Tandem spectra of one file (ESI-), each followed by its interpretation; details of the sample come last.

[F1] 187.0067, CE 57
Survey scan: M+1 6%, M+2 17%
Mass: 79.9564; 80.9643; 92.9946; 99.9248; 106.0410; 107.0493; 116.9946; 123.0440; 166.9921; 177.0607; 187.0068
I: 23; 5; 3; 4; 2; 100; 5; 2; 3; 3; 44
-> Level 2: p-Cresol sulfate | C7H8O4S | [M-H]- | Cc1ccc(OS(=O)(=O)O)cc1. (Organic acids and derivatives / Organic sulfuric acids and derivatives). Observed at 0.4 min.
Peaks:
80.9643 = HO3S-
107.0493 = C7H7O- (SO3 lost)
187.0068 = C7H7O4S- precursor

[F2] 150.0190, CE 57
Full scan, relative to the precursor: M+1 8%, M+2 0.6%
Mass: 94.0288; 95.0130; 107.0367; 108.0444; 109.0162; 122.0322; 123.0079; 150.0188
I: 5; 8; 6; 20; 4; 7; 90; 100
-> Tentative composition C7H4NO3-. Estimated probability 0.52. Observed at 0.4 min.
Peaks:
94.0288 = C5H4NO- (C2O2 lost)
95.0130 = C5H3O2- (C2HNO lost)
150.0188 = C7H4NO3- precursor
Chance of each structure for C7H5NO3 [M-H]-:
N-(3,6-dioxocyclohexa-1,4-dien-1-yl)formamide, O=CNC1=CC(=O)C=CC1=O, p=0.07
1,3-benzoxazole-4,7-diol, Oc1ccc(O)c2ocnc12, p=0.06
O=CNC1=CC(=O)C(=O)C=C1 (in silico), p=0.05
1,3-benzoxazole-6,7-diol, Oc1ccc2ncoc2c1O, p=0.03
other, p=0.79

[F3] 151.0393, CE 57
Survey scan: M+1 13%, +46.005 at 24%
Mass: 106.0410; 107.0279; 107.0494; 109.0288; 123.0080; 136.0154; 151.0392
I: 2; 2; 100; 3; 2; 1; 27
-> Ion C8H7O3-, likely [M-H]- of C8H8O3; structure open. Estimated probability 0.99. Observed at 0.5 min.
Peaks:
107.0494 = C7H7O- (CO2 lost)
151.0392 = C8H7O3- precursor
Chance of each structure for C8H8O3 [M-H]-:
4-hydroxyphenylacetic acid, O=C(O)Cc1ccc(O)cc1, p=0.19
Mandelic acid, O=C(O)C(O)c1ccccc1, p=0.03
other, p=0.78

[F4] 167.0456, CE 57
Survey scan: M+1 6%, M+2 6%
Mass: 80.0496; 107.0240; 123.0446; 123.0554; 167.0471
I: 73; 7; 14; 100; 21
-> Ion C7H7N2O3-, likely [M-H]- of C7H8N2O3; structure open. Estimated probability 0.98. Observed at 0.5 min.
Peaks:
80.0496 = C5H6N- (C2HNO3 lost)
107.0240 = C5H3N2O- (C2H4O2 lost)
123.0554 = C6H7N2O- (CO2 lost)

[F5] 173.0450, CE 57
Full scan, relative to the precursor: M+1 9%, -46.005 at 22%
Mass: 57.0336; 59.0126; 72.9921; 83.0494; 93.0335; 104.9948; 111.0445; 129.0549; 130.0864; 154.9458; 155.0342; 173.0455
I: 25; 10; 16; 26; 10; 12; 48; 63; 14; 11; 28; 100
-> Composition C7H9O5-; not identified further. Estimated probability 1.00. Observed at 0.9 min.
Peaks:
57.0336 = C3H5O-
59.0126 = C2H3O2-
72.9921 = C2HO3-
83.0494 = C5H7O- (C2H2O4 lost)
93.0335 = C6H5O- (CH4O4 lost)
111.0445 = C6H7O2- (CH2O3 lost)
129.0549 = C6H9O3- (CO2 lost)
155.0342 = C7H7O4- (H2O lost)
173.0455 = C7H9O5- precursor

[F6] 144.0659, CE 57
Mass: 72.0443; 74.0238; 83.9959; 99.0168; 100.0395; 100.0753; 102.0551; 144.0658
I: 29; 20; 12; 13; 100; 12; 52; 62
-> Ion C6H10NO3-, likely [M-H]- of C6H11NO3; structure open. Class: Carboxylic acids and derivatives. Estimated probability 0.98. Observed at 0.9 min.
Peaks:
72.0443 = C3H6NO- (C3H4O2 lost)
74.0238 = C2H4NO2- (C4H6O lost)
100.0395 = C4H6NO2- (C2H4O lost)
100.0753 = C5H10NO- (CO2 lost)
102.0551 = C4H8NO2- (C2H2O lost)
144.0658 = C6H10NO3- precursor

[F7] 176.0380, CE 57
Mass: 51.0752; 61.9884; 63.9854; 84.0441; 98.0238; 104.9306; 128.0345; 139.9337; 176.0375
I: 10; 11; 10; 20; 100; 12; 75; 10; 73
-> Composition C6H10NO3S-; not identified further. Class: Carboxylic acids and derivatives. Estimated probability 1.00. Observed at 1.0 min.
Peaks:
84.0441 = C4H6NO- (C2H4O2S lost)
98.0238 = C4H4NO2- (C2H6OS lost)
128.0345 = C5H6NO3- (CH4S lost)
176.0375 = C6H10NO3S- precursor

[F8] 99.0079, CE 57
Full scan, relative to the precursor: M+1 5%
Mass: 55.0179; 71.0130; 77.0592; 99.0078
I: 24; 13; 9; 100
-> Ion C4H3O3-, likely [M-H]- of C4H4O3; structure open. Estimated probability 0.90. Observed at 1.1 min.
Peaks:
55.0179 = C3H3O- (CO2 lost)
71.0130 = C3H3O2- (CO lost)
99.0078 = C4H3O3- precursor
Chance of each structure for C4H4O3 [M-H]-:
Succinic anhydride, O=C1CCC(=O)O1, p=0.41
4-oxooxetane-2-carbaldehyde, O=CC1CC(=O)O1, p=0.08
other, p=0.51

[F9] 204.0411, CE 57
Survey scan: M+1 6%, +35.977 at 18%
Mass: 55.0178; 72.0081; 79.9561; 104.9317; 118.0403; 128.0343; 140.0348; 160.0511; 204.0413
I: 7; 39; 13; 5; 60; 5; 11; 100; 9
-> Ion C9H6N3O3-, likely [M-H]- of C9H7N3O3; structure open. Estimated probability 0.88. Observed at 1.2 min.
Peaks:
55.0178 = C3H3O-
72.0081 = C2H2NO2-
118.0403 = C6H4N3- (C3H2O3 lost)
160.0511 = C8H6N3O- (CO2 lost)
204.0413 = C9H6N3O3- precursor

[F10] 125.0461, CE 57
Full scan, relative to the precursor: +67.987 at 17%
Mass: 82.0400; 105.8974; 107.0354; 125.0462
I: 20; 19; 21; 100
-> Ion C4H5N4O-, likely [M-H]- of C4H6N4O; structure open. Estimated probability 0.92. Observed at 1.4 min.
Peaks:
82.0400 = C3H4N3- (HNCO lost)
107.0354 = C4H3N4- (H2O lost)
125.0462 = C4H5N4O- precursor
Chance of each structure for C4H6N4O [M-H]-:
5-Aminoimidazole-4-carboxamide, NC(=O)c1nc[nH]c1N, p=0.48
5-amino-1H-pyrazole-4-carboxamide, NC(=O)c1cn[nH]c1N, p=0.03
other, p=0.49

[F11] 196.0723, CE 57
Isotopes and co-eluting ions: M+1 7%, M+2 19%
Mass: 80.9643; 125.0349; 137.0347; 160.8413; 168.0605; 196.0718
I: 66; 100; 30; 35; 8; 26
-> Ion C8H10N3O3-, likely [M-H]- of C8H11N3O3; structure open. Estimated probability 0.91. Observed at 1.5 min.
Peaks:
125.0349 = C5H5N2O2- (C3H5NO lost)
137.0347 = C6H5N2O2- (C2H5NO lost)
196.0718 = C8H10N3O3- precursor

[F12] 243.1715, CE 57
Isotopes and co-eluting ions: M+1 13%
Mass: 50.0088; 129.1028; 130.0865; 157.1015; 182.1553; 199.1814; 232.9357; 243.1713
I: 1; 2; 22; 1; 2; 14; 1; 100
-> Composition C12H23N2O3-; not identified further. Class: Carboxylic acids and derivatives. Estimated probability 1.00. Observed at 2.0 min.
Peaks:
129.1028 = C6H13N2O-
130.0865 = C6H12NO2-
182.1553 = C11H20NO- (CH3NO2 lost)
199.1814 = C11H23N2O- (CO2 lost)
243.1713 = C12H23N2O3- precursor

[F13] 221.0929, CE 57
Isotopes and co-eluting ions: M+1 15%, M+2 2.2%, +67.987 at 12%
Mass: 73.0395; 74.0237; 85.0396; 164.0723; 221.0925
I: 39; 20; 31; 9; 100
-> [M-H]- of C11H14N2O3: Glycyl-phenylalanine, NCC(=O)NC(Cc1ccccc1)C(=O)O, or an isomer much like it. Class: Carboxylic acids and derivatives. Estimated probability 0.94. Observed at 2.5 min.
Peaks:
73.0395 = C2H5N2O-
74.0237 = C2H4NO2-
85.0396 = C3H5N2O-
221.0925 = C11H13N2O3- precursor
Chance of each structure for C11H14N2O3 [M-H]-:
Glycyl-phenylalanine, NCC(=O)NC(Cc1ccccc1)C(=O)O, p=0.94
other, p=0.06

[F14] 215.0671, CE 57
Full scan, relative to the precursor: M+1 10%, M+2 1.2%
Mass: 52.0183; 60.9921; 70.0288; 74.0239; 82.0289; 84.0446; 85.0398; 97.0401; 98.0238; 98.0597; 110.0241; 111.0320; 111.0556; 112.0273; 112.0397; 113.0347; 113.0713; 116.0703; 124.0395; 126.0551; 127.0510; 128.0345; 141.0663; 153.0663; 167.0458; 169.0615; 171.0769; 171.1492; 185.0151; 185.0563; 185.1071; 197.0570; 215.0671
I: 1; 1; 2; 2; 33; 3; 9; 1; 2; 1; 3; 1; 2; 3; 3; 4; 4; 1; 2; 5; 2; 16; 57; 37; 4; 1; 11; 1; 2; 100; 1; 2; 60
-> Composition C8H11N2O5-; not identified further. Class: Carboxylic acids and derivatives. Estimated probability 1.00. Observed at 2.6 min.
Peaks:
82.0289 = C4H4NO-
85.0398 = C3H5N2O-
113.0347 = C4H5N2O2-
126.0551 = C6H8NO2- (C2H3NO3 lost)
128.0345 = C5H6NO3- (C3H5NO2 lost)
141.0663 = C6H9N2O2- (C2H2O3 lost)
153.0663 = C7H9N2O2- (CH2O3 lost)
171.0769 = C7H11N2O3- (CO2 lost)
185.0563 = C7H9N2O4- (CH2O lost)
215.0671 = C8H11N2O5- precursor

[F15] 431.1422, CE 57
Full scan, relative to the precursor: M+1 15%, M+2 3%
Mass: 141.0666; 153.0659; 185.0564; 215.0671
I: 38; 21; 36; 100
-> Composition C16H23N4O10-; not identified further. Class: Carboxylic acids and derivatives. Another ion of the same compound would help confirm this. Estimated probability 0.98. Observed at 2.6 min.
Peaks:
141.0666 = C6H9N2O2-
153.0659 = C7H9N2O2-
185.0564 = C7H9N2O4-
215.0671 = C8H11N2O5-

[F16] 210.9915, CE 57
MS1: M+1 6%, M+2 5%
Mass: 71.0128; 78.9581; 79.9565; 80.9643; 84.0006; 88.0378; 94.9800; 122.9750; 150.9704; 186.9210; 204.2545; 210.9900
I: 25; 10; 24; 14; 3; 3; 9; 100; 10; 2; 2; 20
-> Composition C5H7O7S-; not identified further. Estimated probability 1.00. Observed at 2.8 min.
Peaks:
71.0128 = C3H3O2-
80.9643 = HO3S-
94.9800 = CH3O3S-
122.9750 = C2H3O4S- (C3H4O3 lost)
150.9704 = C3H3O5S- (C2H4O2 lost)
210.9900 = C5H7O7S- precursor

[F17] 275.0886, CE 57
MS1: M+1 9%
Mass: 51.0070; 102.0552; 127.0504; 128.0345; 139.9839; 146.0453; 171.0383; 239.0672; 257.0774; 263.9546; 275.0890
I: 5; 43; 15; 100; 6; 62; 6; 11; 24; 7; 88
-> Composition C10H15N2O7-; not identified further. Class: Carboxylic acids and derivatives. Estimated probability 1.00. Observed at 2.9 min.
Peaks:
51.0070 = H3O3-
102.0552 = C4H8NO2-
127.0504 = C5H7N2O2-
128.0345 = C5H6NO3-
139.9839 = CH2NO7-
146.0453 = C5H8NO4-
171.0383 = C6H7N2O4-
239.0672 = C10H11N2O5- (2 H2O lost)
257.0774 = C10H13N2O6- (H2O lost)
275.0890 = C10H15N2O7- precursor

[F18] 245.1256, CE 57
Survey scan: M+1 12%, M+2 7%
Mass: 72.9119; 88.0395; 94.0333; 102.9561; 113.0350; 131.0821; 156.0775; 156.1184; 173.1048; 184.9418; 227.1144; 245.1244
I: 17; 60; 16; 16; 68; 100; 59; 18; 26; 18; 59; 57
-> Ion C9H17N4O4-, likely [M-H]- of C9H18N4O4; structure open. Class: Carboxylic acids and derivatives. Estimated probability 0.98. Observed at 3.0 min.
Peaks:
88.0395 = C3H6NO2-
113.0350 = C4H5N2O2-
131.0821 = C5H11N2O2-
156.0775 = C6H10N3O2- (C3H7NO2 lost)
227.1144 = C9H15N4O3- (H2O lost)
245.1244 = C9H17N4O4- precursor
Chance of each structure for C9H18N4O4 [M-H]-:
N-omega-carboxyethyl-arginine, CC(NC(N)=NCCCC(N)C(=O)O)C(=O)O, p=0.11
N=C(NCCCC(N)C(=O)O)NCCC(=O)O (in silico), p=0.05
CC(O)C(=O)NC(N)=NCCCC(N)C(=O)O (in silico), p=0.04
other, p=0.80

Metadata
Acquired on: Thermo Q Exactive HF hybrid Orbitrap
Preparation in this study: Drugs (64 mM DMSO stocks) added to BHI at 20 µM; supernatant 20 µL extracted; HILIC (BEH Amide), Q Exactive HF, ESI+ and ESI-, full MS-ddMS2, 60-900 m/z; MS-DIAL.
Sample: material: bacterial growth medium; treatment: Buflomedilhydrochloride; run type: medium control; dose: 20 µM; medium: Brain Heart Infusion
Title: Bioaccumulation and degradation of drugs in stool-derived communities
